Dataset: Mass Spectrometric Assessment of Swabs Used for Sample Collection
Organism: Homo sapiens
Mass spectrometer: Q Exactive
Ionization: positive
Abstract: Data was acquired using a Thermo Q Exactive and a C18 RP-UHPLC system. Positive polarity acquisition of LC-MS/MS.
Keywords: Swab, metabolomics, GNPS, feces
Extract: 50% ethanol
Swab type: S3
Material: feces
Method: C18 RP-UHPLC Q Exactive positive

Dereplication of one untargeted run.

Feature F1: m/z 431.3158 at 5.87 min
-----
55.055(119) = C4H7+
67.055(111) = C5H7+
69.070(247) = C5H9+
79.054(99) = C6H7+
81.070(999) = C6H9+
83.086(277) = C6H11+
93.070(333) = C7H9+
95.086(633) = C7H11+
97.101(100) = C7H13+
99.081(96) = C6H11O+
105.034(364) = C7H5O+
105.070(278) = C8H9+
107.086(470) = C8H11+
109.101(411) = C8H13+
113.096(146) = C7H13O+
119.086(140) = C9H11+
121.101(360) = C9H13+
123.117(346) = C9H15+
131.086(144) = C10H11+
133.101(337) = C10H13+
135.117(412) = C10H15+
137.096(103) = C9H13O+
141.128(759) = C9H17O+
145.101(282) = C11H13+
147.117(327) = C11H15+
149.060(709) = C9H9O2+
159.117(106) = C12H15+
161.133(135) = C12H17+
173.133(113) = C13H17+
187.148(138) = C14H19+
189.164(337) = C14H21+
275.237(309) = C19H31O+ loss of C8H12O3
367.301(101) = C26H39O+ loss of CH2O2 + H2O
385.314(101)
395.299(128)
413.308(148)
-----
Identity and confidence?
Composition C27H43O4+; not identified further. Confidence 0.99.

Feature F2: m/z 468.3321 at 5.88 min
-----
55.055(41) = C4H7+
67.055(86) = C5H7+
69.070(40) = C5H9+
71.086(47) = C5H11+
79.055(33) = C6H7+
81.070(51) = C6H9+
83.086(55) = C6H11+
93.070(37) = C7H9+
95.086(55) = C7H11+
97.101(102) = C7H13+
99.081(30) = C6H11O+
100.112(219) = C6H14N+
107.086(62) = C8H11+
109.102(88) = C8H13+
121.101(36) = C9H13+
125.096(118) = C8H13O+
126.128(431) = C8H16N+
135.117(29) = C10H15+
137.096(45) = C9H13O+
139.112(28) = C9H15O+
154.123(158) = C9H16NO+
172.133(129) = C9H18NO2+
180.138(55) = C11H18NO+
189.112(54) = C9H17O4+
198.149(169) = C11H20NO2+
254.212(76) = C15H28NO2+
264.196(57) = C16H26NO2+
278.212(106) = C17H28NO2+ loss of C9H18O4
279.194(43)
280.227(233) = C17H30NO2+ loss of C9H16O4
282.207(53) = C16H28NO3+ loss of C10H18O3
296.222(145) = C17H30NO3+ loss of C9H16O3
298.239(40) = C17H32NO3+ loss of C9H14O3
352.249(64) = C20H34NO4+ loss of C6H12O2
450.322(75) = C26H44NO5+ loss of H2O
468.333(999) = C26H46NO6+ (precursor)
-----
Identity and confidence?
Best ion formula, uncertain: C26H46NO6+. Confidence 0.81.

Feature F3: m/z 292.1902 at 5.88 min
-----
67.055(71) = C5H7+
71.086(169) = C5H11+
79.054(47) = C6H7+
81.070(96) = C6H9+
93.070(53) = C7H9+ loss of C10H17NO3
95.049(55) = C6H7O+ loss of C11H19NO2
95.086(92) = C7H11+ loss of C10H15NO3
99.081(194) = C6H11O+ loss of C11H15NO2
107.086(89) = C8H11+ loss of C9H15NO3
119.086(45) = C9H11+ loss of C8H15NO3
121.088(44)
121.101(49) = C9H13+ loss of C8H13NO3
122.097(768) = C8H12N+ loss of C9H14O3
123.080(42) = C8H11O+ loss of C9H15NO2
132.081(169) = C9H10N+ loss of C8H16O3
134.097(81) = C9H12N+ loss of C8H14O3
135.081(71) = C9H11O+ loss of C8H15NO2
148.112(52) = C10H14N+ loss of C7H12O3
149.096(43) = C10H13O+ loss of C7H13NO2
151.112(95) = C10H15O+ loss of C7H11NO2
153.091(55) = C9H13O2+ loss of C8H13NO
158.097(152) = C11H12N+ loss of C6H14O3
160.076(596) = C10H10NO+ loss of C7H16O2
165.127(51) = C11H17O+ loss of C6H9NO2
171.102(90) = C9H15O3+ loss of C8H11N
177.128(79) = C12H17O+ loss of C5H9NO2
178.087(999) = C10H12NO2+ loss of C7H14O
179.089(44)
183.138(142) = C11H19O2+ loss of C6H7NO
193.122(47) = C12H17O2+ loss of C5H9NO
211.134(108) = C12H19O3+ loss of C5H7N
228.175(47) = C16H22N+ loss of CH2O2 + H2O
246.185(173) = C16H24NO+ loss of CH2O2
256.170(265) = C17H22NO+ loss of 2 H2O
274.180(546) = C17H24NO2+ loss of H2O
292.192(758) = C17H26NO3+ (precursor)
-----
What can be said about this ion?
Ion C17H26NO3+, likely [M+H]+ of C17H25NO3; structure open. Confidence 0.81.

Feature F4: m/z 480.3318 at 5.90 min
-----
55.018(91) = C3H3O+
67.055(160) = C5H7+
69.070(76) = C5H9+
81.070(173) = C6H9+
83.086(77) = C6H11+
93.070(209) = C7H9+
95.086(439) = C7H11+
99.081(150) = C6H11O+
100.112(296) = C6H14N+
105.070(75) = C8H9+
107.086(191) = C8H11+
109.065(60) = C7H9O+
109.101(311) = C8H13+
111.081(197) = C7H11O+
119.086(216) = C9H11+
121.101(74) = C9H13+
125.096(215) = C8H13O+
126.128(64) = C8H16N+
133.102(92) = C10H13+
135.081(64) = C9H11O+
137.097(300) = C9H13O+
139.112(81) = C9H15O+
154.123(168) = C9H16NO+
155.107(78) = C9H15O2+
163.076(189) = C10H11O2+
165.092(87) = C10H13O2+
167.071(180) = C9H11O3+
172.134(216) = C9H18NO2+
180.139(74) = C11H18NO+
264.197(88) = C16H26NO2+
280.228(74) = C17H30NO2+
290.213(181) = C18H28NO2+ loss of C9H18O4
308.222(324) = C18H30NO3+ loss of C9H16O3
421.185(160)
462.320(226) = C27H44NO5+ loss of H2O
480.335(999) = C27H46NO6+ (precursor)
-----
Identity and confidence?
Composition C27H46NO6+; not identified further. Confidence 0.92.

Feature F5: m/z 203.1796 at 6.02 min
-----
55.055(19) = C4H7+ loss of C11H16
57.070(41) = C4H9+ loss of C11H14
67.055(63) = C5H7+ loss of C10H16
69.070(45) = C5H9+ loss of C10H14
79.054(69) = C6H7+ loss of C9H16
81.070(134) = C6H9+ loss of C9H14
83.086(17) = C6H11+ loss of C9H12
91.054(113) = C7H7+ loss of C8H16
93.070(91) = C7H9+ loss of C8H14
95.086(188) = C7H11+ loss of C8H12
96.045(15)
97.029(19)
105.070(164) = C8H9+ loss of C7H14
107.086(155) = C8H11+ loss of C7H12
109.101(117) = C8H13+ loss of C7H10
111.968(12)
114.055(14)
119.086(228) = C9H11+ loss of C6H12
120.089(11)
121.101(231) = C9H13+ loss of C6H10
123.117(33) = C9H15+ loss of C6H8
126.055(30)
133.101(361) = C10H13+ loss of C5H10
134.105(16)
135.117(49) = C10H15+ loss of C5H8
143.086(12)
144.066(10)
145.101(18) = C11H13+ loss of C4H10
147.045(12)
147.117(370) = C11H15+ loss of C4H8
148.121(11)
159.118(14)
161.133(180) = C12H17+ loss of C3H6
175.148(48) = C13H19+ loss of C2H4
185.134(10)
203.180(999) = C15H23+ (precursor)
-----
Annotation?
Composition C15H23+; not identified further. Confidence 1.00.

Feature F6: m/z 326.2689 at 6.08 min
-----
55.055(53) = C4H7+
57.034(20)
57.070(100) = C4H9+
60.045(21)
62.024(53) = CH4NO2+
67.055(92) = C5H7+
69.034(44) = C4H5O+
69.070(87) = C5H9+
71.086(69) = C5H11+
79.055(82) = C6H7+
81.070(108) = C6H9+
83.049(142) = C5H7O+
83.086(79) = C6H11+
85.101(30)
89.060(21)
93.070(92) = C7H9+
95.086(94) = C7H11+
97.101(43) = C7H13+
107.086(65) = C8H11+
109.101(46) = C8H13+
121.101(76) = C9H13+
135.117(54) = C10H15+ loss of C9H21NO3
265.253(999) = C18H33O+ loss of CH3NO2
266.256(74)
326.270(46) = C19H36NO3+ (precursor)
-----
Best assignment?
Composition C19H36NO3+; not identified further. Confidence 1.00.

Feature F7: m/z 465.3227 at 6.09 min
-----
55.055(206) = C4H7+
57.070(123) = C4H9+
67.055(235) = C5H7+
69.070(113) = C5H9+
71.086(59) = C5H11+
79.054(113) = C6H7+
81.070(296) = C6H9+
83.086(225) = C6H11+
89.060(65)
93.070(174) = C7H9+
95.085(431) = C7H11+
97.101(519) = C7H13+
105.070(70) = C8H9+
107.086(196) = C8H11+
109.065(64) = C7H9O+
109.101(219) = C8H13+
119.086(64) = C9H11+
121.101(69) = C9H13+
123.081(999) = C8H11O+
125.096(584) = C8H13O+
133.102(64) = C10H13+
145.101(62) = C11H13+
149.096(64) = C10H13O+
151.112(131) = C10H15O+
153.091(133) = C9H13O2+
163.075(132) = C10H11O2+
189.113(257) = C9H17O4+
287.201(129) = C19H27O2+ loss of C8H18O4
291.233(165) = C19H31O2+ loss of C8H14O4
293.212(67) = C18H29O3+ loss of C9H16O3
383.296(150) = C26H39O2+ loss of CH6O4
401.305(316) = C26H41O3+ loss of CH2O2 + H2O
411.292(71) = C27H39O3+ loss of 3 H2O
419.316(207) = C26H43O4+ loss of CH2O2
429.301(609) = C27H41O4+ loss of 2 H2O
447.309(720) = C27H43O5+ loss of H2O
-----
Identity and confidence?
Composition C27H45O6+; not identified further. Confidence 0.97.

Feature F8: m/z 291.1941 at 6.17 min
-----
55.055(77) = C4H7+
57.070(34) = C4H9+
59.050(59)
67.055(88) = C5H7+
69.070(57) = C5H9+
71.086(166) = C5H11+
79.054(78) = C6H7+
81.070(273) = C6H9+
93.070(129) = C7H9+ loss of C11H18O3
95.086(111) = C7H11+ loss of C11H16O3
97.101(55) = C7H13+ loss of C11H14O3
99.080(80) = C6H11O+ loss of C12H16O2
105.034(65) = C7H5O+ loss of C11H22O2
105.070(69) = C8H9+ loss of C10H18O3
107.086(113) = C8H11+ loss of C10H16O3
109.101(80) = C8H13+ loss of C10H14O3
119.086(62) = C9H11+ loss of C9H16O3
121.101(113) = C9H13+ loss of C9H14O3
125.096(32)
131.086(54) = C10H11+ loss of C8H16O3
133.101(65) = C10H13+ loss of C8H14O3
135.117(84) = C10H15+ loss of C8H12O3
137.096(33) = C9H13O+ loss of C9H14O2
143.086(33)
145.101(35) = C11H13+ loss of C7H14O3
147.081(35) = C10H11O+ loss of C8H16O2
149.096(65) = C10H13O+ loss of C8H14O2
151.076(72)
161.096(32) = C11H13O+ loss of C7H14O2
163.112(51) = C11H15O+ loss of C7H12O2
165.091(33) = C10H13O2+ loss of C8H14O
193.123(987) = C12H17O2+ loss of C6H10O
197.012(59)
255.175(33)
273.185(122) = C18H25O2+ loss of H2O
291.194(999) = C18H27O3+ (precursor)
-----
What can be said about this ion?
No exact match. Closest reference: FA 18:3;O ([M+H-H2O]+ 277.2162), shifted by +13.9793 (+O -H2). 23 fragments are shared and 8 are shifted. That gives C18H27O3+. The formula is firmer than the structure.

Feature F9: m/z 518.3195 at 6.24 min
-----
57.070(20) = C4H9+
69.070(22)
81.070(24)
86.097(148) = C5H12N+
95.086(23) = C7H11+
104.107(999) = C5H14NO+
109.101(24)
146.982(164) = C2H5NaO4P+
149.060(127)
313.273(89) = C19H37O3+
459.249(332) = C21H41NaO7P+ loss of C3H9N
460.254(22)
518.319(97) = C24H50NNaO7P+ (precursor)
-----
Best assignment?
LPC 16:0, C24H50NO7P, [M+Na]+ (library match).

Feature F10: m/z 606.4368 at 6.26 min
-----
67.055(34) = C5H7+
69.070(71) = C5H9+
71.086(251) = C5H11+
78.057(32)
81.070(87) = C6H9+
83.086(81) = C6H11+
89.060(124)
91.054(41) = C7H7+
93.070(37) = C7H9+
95.049(35) = C6H7O+
95.086(174) = C7H11+
97.101(38) = C7H13+
99.081(41) = C6H11O+
101.060(45) = C5H9O2+
105.070(36) = C8H9+
107.085(58) = C8H11+
109.102(56) = C8H13+
121.065(55) = C8H9O+
121.102(43) = C9H13+
125.096(43) = C8H13O+
133.086(43)
133.101(136) = C10H13+
135.118(46) = C10H15+
145.102(46) = C11H13+
151.112(47) = C10H15O+
179.107(41) = C11H15O2+
180.139(82) = C11H18NO+
198.150(46) = C11H20NO2+
244.827(37)
275.119(36)
480.778(38)
490.354(176) = C29H48NO5+ loss of C6H12O2
508.365(147) = C29H50NO6+ loss of C6H10O
518.959(45)
588.427(70) = C35H58NO6+ loss of H2O
606.438(999) = C35H60NO7+ (precursor)
-----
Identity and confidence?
Best ion formula, uncertain: C35H60NO7+. Confidence 0.83.

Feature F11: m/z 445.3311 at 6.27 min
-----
55.055(239) = C4H7+
57.071(451) = C4H9+
69.070(415) = C5H9+
71.086(242)
81.070(646) = C6H9+
83.086(255) = C6H11+
93.070(482) = C7H9+
95.086(813) = C7H11+
97.101(271) = C7H13+
105.070(373) = C8H9+
107.050(259)
107.086(999) = C8H11+
109.101(609) = C8H13+
113.096(346) = C7H13O+
119.086(409) = C9H11+
121.101(691) = C9H13+
123.117(710) = C9H15+
131.086(317) = C10H11+
133.101(666) = C10H13+
135.117(704) = C10H15+
137.133(265) = C10H17+
141.128(676)
145.101(374) = C11H13+
147.117(574) = C11H15+
149.133(591) = C11H17+
159.117(470) = C12H15+
161.133(381) = C12H17+
163.149(217) = C12H19+
173.133(265) = C13H17+
175.149(327) = C13H19+
185.133(277)
189.164(251)
215.180(144)
409.311(280) = C28H41O2+ loss of 2 H2O
427.323(316)
445.333(424) = C28H45O4+ (precursor)
-----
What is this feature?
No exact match. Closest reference: Ergosterol peroxide, CC(C)C(C)C=CC(C)C1CCC2C1(C)CCC1C23C=CC2(CC(O)CCC12C)OO3 ([M+H]+ 429.3363), shifted by +15.9949 (+O). 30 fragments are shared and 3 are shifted. So [M+H]+ of C28H44O4. The formula is firmer than the structure.

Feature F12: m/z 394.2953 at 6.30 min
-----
55.055(29)
57.070(43) = C4H9+
67.055(30)
69.070(104) = C5H9+
71.086(45) = C5H11+
79.055(42) = C6H7+
81.070(88) = C6H9+
83.086(31)
85.101(29)
93.070(37)
95.086(150) = C7H11+
99.044(37)
105.070(27)
107.085(101) = C8H11+
109.101(128) = C8H13+
119.085(34)
121.101(35)
123.117(45) = C9H15+
135.081(31)
135.116(35)
145.102(50) = C11H13+
147.117(27)
157.101(41) = C12H13+
159.117(45) = C12H15+
161.132(39)
166.123(334) = C10H16NO+
173.133(36)
195.058(25)
223.194(397)
224.201(999) = C14H26NO+ loss of C9H14O3
225.205(53)
232.206(32)
278.211(44) = C17H28NO2+ loss of C6H12O2
335.268(26)
376.287(47) = C23H38NO3+ loss of H2O
394.301(114)
-----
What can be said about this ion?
Best ion formula, uncertain: C23H40NO4+. Confidence 0.88.

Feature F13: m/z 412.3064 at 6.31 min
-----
55.055(84) = C4H7+
57.070(84) = C4H9+
67.055(220) = C5H7+
69.070(144) = C5H9+
71.086(95) = C5H11+
81.070(267) = C6H9+
83.086(100) = C6H11+
84.081(90) = C5H10N+
85.101(91) = C6H13+
91.054(73) = C7H7+
93.070(94) = C7H9+
95.086(350) = C7H11+
97.101(109) = C7H13+
99.080(68) = C6H11O+
107.086(89) = C8H11+
109.101(347) = C8H13+
113.096(92) = C7H13O+
119.086(96) = C9H11+
121.101(59) = C9H13+
123.117(104) = C9H15+
137.096(275) = C9H13O+
142.123(71) = C8H16NO+
145.061(199)
154.123(371) = C9H16NO+
172.133(999) = C9H18NO2+
194.190(64) = C13H24N+
196.206(199) = C13H26N+
222.186(245) = C14H24NO+ loss of C9H18O4
240.196(340) = C14H26NO2+ loss of C9H16O3
264.196(57) = C16H26NO2+ loss of C7H16O3
282.205(82) = C16H28NO3+ loss of C7H14O2
348.290(67) = C22H38NO2+ loss of CH2O2 + H2O
368.317(158) = C22H42NO3+ loss of CO2
371.164(59)
376.286(63) = C23H38NO3+ loss of 2 H2O
412.306(835) = C23H42NO5+ (precursor)
-----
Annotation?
Ion C23H42NO5+; neutral C23H41NO5, RDBE 4; structure open.

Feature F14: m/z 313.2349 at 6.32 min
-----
55.055(21) = C4H7+
57.034(59) = C3H5O+
57.070(203) = C4H9+
61.066(8)
67.055(62) = C5H7+
67.058(8)
69.070(51) = C5H9+
71.086(144) = C5H11+
79.055(12) = C6H7+
81.070(103) = C6H9+
83.086(67) = C6H11+
85.101(82) = C6H13+
93.071(11) = C7H9+
95.086(105) = C7H11+
97.065(10) = C6H9O+
97.101(48) = C7H13+
107.086(12) = C8H11+
108.923(9)
109.101(78) = C8H13+
111.081(12) = C7H11O+
117.007(8)
119.086(13) = C9H11+ loss of C7H23NaO4
121.101(16) = C9H13+ loss of C7H21NaO4
123.117(36) = C9H15+ loss of C7H19NaO4
128.876(9)
132.032(10)
135.117(11) = C10H15+ loss of C6H19NaO4
137.132(16) = C10H17+ loss of C6H17NaO4
257.248(13)
313.235(999) = C16H34NaO4+ (precursor)
-----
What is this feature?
Ion C16H34NaO4+, likely [M+Na]+ of C16H34O4; structure open. Likely class: Organooxygen compounds. Another ion of the same compound would help confirm this. Confidence 0.92.

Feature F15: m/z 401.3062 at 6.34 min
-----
55.055(36)
57.034(50)
81.070(194) = C6H9+
83.086(76) = C6H11+
85.065(37)
93.070(77) = C7H9+
95.086(79) = C7H11+
97.101(66) = C7H13+
105.070(45) = C8H9+
107.085(89) = C8H11+
109.102(71) = C8H13+
111.081(35)
113.096(70)
119.086(51) = C9H11+
121.101(72) = C9H13+
123.117(50) = C9H15+
125.096(40)
131.086(35) = C10H11+
133.102(105) = C10H13+
135.117(113) = C10H15+
145.101(56) = C11H13+
147.117(94) = C11H15+
149.133(57) = C11H17+
157.101(92) = C12H13+
159.117(99) = C12H15+
161.133(52) = C12H17+
171.117(37) = C13H15+
173.133(62) = C13H17+
175.113(92) = C12H15O+
175.148(73) = C13H19+
187.149(87) = C14H19+
189.164(81) = C14H21+
211.149(38)
365.283(78)
383.293(100)
401.306(999) = C26H41O3+ (precursor)
-----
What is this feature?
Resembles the [M+H-H2O]+ spectrum of Obeticholic acid (CCC1C(O)C2C3CCC(C(C)CCC(=O)O)C3(C)CCC2C2(C)CCC(O)CC12, m/z 403.3207); the precursor differs by -H2. 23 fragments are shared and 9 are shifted. Ion formula C26H41O3+. The link is tentative.

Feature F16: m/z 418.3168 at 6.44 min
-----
55.055(45) = C4H7+
57.070(41) = C4H9+
60.045(173) = C2H6NO+
69.070(54) = C5H9+
71.086(55) = C5H11+
72.045(235) = C3H6NO+
73.029(23)
81.070(62) = C6H9+
83.086(66) = C6H11+
85.101(25)
89.023(55) = C3H5O3+
90.055(996) = C3H8NO2+
93.070(23)
95.086(66) = C7H11+
97.101(54) = C7H13+
100.039(39)
107.086(40) = C8H11+
109.101(38)
118.050(564) = C4H8NO3+
121.101(24)
136.061(912) = C4H10NO4+
372.311(45) = C21H42NO4+ loss of CH2O2
382.297(77) = C22H40NO4+ loss of 2 H2O
400.306(999) = C22H42NO5+ loss of H2O
401.307(109)
-----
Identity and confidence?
Ion C22H44NO6+, likely [M+H]+ of C22H43NO6; structure open. Confidence 0.98.

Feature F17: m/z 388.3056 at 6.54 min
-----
60.045(478) = C2H6NO+
88.039(130) = C3H6NO2+
106.050(999) = C3H8NO3+
370.296(27)
-----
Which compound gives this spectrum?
Ion C21H42NO5+, likely [M+H]+ of C21H41NO5; structure open. Likely class: Carboxylic acids and derivatives. Confidence 0.98.
Structure candidates for C21H41NO5 [M+H]+, most likely first: 15% CCCCCCC(O)CCCCCCCCCCC(=O)NC(CO)C(=O)O (in silico); 5% CCCCCCCCCCCCCCCC(O)CC(=O)NC(CO)C(=O)O (in silico); 3% Mycestericin F, CCCCCCC(=O)CCCCCCCCCCC(O)C(N)(CO)C(=O)O; 77% not listed

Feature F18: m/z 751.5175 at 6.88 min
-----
57.070(32) = C4H9+
67.054(16) = C5H7+
71.086(63) = C5H11+
73.029(32) = C3H5O2+
73.065(23) = C4H9O+
81.070(18) = C6H9+
85.101(50) = C6H13+
87.044(113) = C4H7O2+
89.060(334) = C4H9O2+
91.054(16) = C7H7+
121.065(22) = C8H9O+
128.131(15)
133.086(163) = C6H13O3+
149.060(14) = C9H9O2+
149.096(14) = C10H13O+
177.112(30) = C8H17O4+
184.074(21)
261.220(15)
305.210(16)
328.859(14)
540.352(15)
751.519(999) = C37H76NaO13+ (precursor)
-----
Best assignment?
Ion C37H76NaO13+, likely [M+Na]+ of C37H76O13; structure open. Another ion of the same compound would help confirm this. Confidence 0.91.
